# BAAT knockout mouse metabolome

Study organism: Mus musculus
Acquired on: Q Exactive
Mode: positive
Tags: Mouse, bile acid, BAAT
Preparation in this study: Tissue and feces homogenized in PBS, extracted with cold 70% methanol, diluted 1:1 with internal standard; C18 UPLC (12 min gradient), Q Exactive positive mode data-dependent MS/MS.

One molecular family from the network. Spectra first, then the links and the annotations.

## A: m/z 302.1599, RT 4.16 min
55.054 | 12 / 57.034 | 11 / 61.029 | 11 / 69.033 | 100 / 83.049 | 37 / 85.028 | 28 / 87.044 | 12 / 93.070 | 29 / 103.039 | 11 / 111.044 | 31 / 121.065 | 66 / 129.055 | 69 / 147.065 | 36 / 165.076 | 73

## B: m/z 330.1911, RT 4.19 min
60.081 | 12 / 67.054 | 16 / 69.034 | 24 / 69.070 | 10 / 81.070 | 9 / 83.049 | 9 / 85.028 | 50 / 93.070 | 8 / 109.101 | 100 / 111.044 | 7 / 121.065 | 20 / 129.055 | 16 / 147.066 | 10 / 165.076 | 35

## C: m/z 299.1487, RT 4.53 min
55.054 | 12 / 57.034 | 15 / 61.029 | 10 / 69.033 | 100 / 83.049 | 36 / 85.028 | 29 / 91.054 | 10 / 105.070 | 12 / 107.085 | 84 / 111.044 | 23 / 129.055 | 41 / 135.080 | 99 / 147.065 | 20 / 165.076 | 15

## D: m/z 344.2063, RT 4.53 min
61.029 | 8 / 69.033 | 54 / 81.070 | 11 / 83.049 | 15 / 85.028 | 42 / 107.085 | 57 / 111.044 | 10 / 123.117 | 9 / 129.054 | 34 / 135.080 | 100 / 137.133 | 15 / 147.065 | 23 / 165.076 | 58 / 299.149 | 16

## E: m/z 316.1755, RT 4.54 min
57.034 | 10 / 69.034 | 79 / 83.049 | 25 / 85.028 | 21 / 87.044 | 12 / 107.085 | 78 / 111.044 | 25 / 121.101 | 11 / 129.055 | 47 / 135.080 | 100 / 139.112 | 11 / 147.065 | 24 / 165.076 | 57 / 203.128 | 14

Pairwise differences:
D - B: 14.015 (+CH2)
D - E: 28.031 (+C2H4)
D - C: 45.058 (+C2H7N)
E - A: 14.016 (+CH2)

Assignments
B: Lipid: CAR 9:2;O2 (C16H27NO6, [M+H]+). Only the carbons, unsaturation and extra oxygens of the chain are known.
D: Level 3: CAR 10:2;O2 | C17H29NO6 | [M+H]+. Only the carbons, unsaturation and extra oxygens of the chain are known.
E: Composition C15H26NO6+; not identified further. Estimated probability 0.99.
C: Fragment formulas: 135.080 C9H11O+, 129.055 C6H9O3+, 107.085 C8H11+, 69.033 C4H5O+. C15H23O6+; most likely C15H22O6 as [M+H]+. No structure assigned. Estimated probability 0.98.
A: C14H24NO6+; most likely C14H20O6 as [M+NH4]+. No structure assigned.
